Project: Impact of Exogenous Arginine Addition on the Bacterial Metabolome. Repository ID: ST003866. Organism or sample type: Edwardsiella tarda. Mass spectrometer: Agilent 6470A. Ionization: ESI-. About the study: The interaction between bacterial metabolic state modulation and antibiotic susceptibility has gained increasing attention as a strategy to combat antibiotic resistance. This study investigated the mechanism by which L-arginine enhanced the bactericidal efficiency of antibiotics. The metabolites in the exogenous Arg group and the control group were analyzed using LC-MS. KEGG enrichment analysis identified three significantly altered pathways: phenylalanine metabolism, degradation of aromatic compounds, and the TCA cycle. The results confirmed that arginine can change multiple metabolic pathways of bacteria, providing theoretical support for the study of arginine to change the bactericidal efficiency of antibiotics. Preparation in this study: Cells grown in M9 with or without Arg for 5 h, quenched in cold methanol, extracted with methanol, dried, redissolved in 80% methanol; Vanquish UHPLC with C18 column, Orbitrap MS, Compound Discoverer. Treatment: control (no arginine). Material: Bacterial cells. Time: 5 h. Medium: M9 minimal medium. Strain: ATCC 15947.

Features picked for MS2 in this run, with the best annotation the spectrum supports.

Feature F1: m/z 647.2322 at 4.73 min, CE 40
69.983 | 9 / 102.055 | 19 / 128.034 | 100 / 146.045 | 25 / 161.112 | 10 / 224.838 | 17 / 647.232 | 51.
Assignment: No confident match or formula.

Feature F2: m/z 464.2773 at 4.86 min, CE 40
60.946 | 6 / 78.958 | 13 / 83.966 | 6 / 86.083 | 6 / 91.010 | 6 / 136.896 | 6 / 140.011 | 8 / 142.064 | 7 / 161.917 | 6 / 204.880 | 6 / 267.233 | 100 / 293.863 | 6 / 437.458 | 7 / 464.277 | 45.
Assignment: Level 3: LPE 17:1 | C22H44NO7P | [M-H]-. The chain is known only by its carbons and double bonds.
Peaks: 78.958 = O3P-; 140.011 = C2H7NO4P-; 142.064 = C10H8N-; 267.233 = C17H31O2-; 464.277 = precursor

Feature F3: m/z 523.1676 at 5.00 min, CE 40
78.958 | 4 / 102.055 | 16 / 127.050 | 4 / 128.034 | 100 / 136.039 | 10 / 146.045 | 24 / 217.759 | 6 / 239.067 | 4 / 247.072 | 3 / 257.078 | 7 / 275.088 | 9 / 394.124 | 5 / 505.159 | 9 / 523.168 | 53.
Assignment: Ion C22H27N4O11-, likely [M-H]- of C22H28N4O11; structure open.
Structure candidates for C22H28N4O11 [M-H]-, most likely first: Nc1ccc(C(=O)NC(CCC(=O)NC(CCC(=O)NC(CCC(=O)O)C(=O)O)C(=O)O)C(=O)O)cc1 (0.49); Nc1ccc(C(=O)NC(CCC(=O)O)C(=O)NC(CCC(=O)O)C(=O)NC(CCC(=O)O)C(=O)O)cc1 (0.03); other (0.48)
Peaks: 102.055 = C4H8NO2-; 128.034 = C5H6NO3-; 136.039 = C7H6NO2-; 146.045 = C5H8NO4-; 239.067 = C10H11N2O5-; 257.078 = C10H13N2O6-; 275.088 = C10H15N2O7-; 394.124 = C17H20N3O8-; 505.159 = C22H25N4O10- (loss of H2O); 523.168 = precursor

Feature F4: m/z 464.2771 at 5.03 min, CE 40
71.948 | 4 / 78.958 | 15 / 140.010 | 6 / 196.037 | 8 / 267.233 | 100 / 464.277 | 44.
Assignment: lysophosphatidylethanolamine; LPE 17:1; C22H44NO7P; [M-H]-.
Peaks: 78.958 = O3P-; 140.010 = C2H7NO4P-; 196.037 = C5H11NO5P-; 267.233 = C17H31O2-; 464.277 = precursor

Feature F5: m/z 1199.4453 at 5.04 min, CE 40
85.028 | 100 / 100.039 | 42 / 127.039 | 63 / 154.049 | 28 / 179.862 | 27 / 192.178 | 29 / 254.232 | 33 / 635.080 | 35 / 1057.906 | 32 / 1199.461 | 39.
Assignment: Unknown.

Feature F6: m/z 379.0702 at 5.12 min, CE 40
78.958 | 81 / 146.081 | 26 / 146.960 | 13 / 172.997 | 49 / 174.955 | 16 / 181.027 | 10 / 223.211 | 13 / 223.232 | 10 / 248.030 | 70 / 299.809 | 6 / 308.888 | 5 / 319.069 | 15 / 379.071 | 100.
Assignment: Ion C11H21N2NaO7PS-, likely [M+Na-2H]- of C11H23N2O7PS; structure open. This ion alone may not settle the call.
Peaks: 78.958 = O3P-; 146.081 = C6H12NO3-; 379.071 = precursor

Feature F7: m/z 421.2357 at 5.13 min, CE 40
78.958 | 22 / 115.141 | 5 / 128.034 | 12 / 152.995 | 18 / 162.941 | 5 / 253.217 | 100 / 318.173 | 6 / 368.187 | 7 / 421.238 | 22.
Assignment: Ion C20H38O7P-, likely [M-H]- of C20H39O7P; structure open. Class: Glycerophospholipids.
Structure candidates for C20H39O7P [M-H]-, most likely first: CCCCCCC=CCCCCCCCC(=O)OCC(O)COP(=O)(O)OC (in silico) (0.17); CCCCCCC=CCCCCCCCC(=O)OC(CO)COP(=O)(O)OC (in silico) (0.04); other (0.79)
Peaks: 78.958 = O3P-; 152.995 = C3H6O5P-; 253.217 = C16H29O2-; 421.238 = precursor

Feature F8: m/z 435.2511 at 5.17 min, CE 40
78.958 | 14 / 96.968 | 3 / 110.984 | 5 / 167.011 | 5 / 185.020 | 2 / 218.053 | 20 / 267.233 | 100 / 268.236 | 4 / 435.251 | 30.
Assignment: Lipid LPA 18:1 (C21H41O7P, [M-H]-); chains and positions are not fixed.
Peaks: 78.958 = O3P-; 110.984 = CH4O4P-; 167.011 = C4H8O5P-; 267.233 = C17H31O2-; 435.251 = precursor

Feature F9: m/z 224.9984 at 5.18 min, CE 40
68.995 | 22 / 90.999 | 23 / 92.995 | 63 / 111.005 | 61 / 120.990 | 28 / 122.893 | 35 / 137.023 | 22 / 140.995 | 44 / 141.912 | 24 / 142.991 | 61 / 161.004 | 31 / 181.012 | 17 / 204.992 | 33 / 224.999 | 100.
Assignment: The ion is C5H3F6O3-.
Peaks: 68.995 = CF3-; 90.999 = C3HF2O-; 92.995 = C3F3-; 111.005 = C3H2F3O-; 120.990 = C4F3O-; 140.995 = C4HF4O- (loss of CH2F2O2); 142.991 = C4F5- (loss of CH3FO3); 161.004 = C4H2F5O- (loss of CHFO2); 204.992 = C5H2F5O3- (loss of HF); 224.999 = precursor

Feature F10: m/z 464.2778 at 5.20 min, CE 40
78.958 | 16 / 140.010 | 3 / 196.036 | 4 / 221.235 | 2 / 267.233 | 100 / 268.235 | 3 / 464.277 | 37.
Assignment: lysophosphatidylethanolamine; LPE 17:1; C22H44NO7P; [M-H]-. Double-bond position and branching are not determined.
Peaks: 78.958 = O3P-; 196.036 = C5H11NO5P-; 267.233 = C17H31O2-; 464.277 = precursor

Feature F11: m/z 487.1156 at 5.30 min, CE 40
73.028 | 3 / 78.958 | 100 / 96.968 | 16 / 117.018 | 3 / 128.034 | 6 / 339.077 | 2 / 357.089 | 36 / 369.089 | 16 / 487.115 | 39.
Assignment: No confident match or formula.

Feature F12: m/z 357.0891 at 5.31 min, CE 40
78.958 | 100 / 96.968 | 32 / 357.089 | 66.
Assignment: The ion is C11H22N2O7PS-.
Peaks: 78.958 = O3P-; 96.968 = H2O4P-; 357.089 = precursor
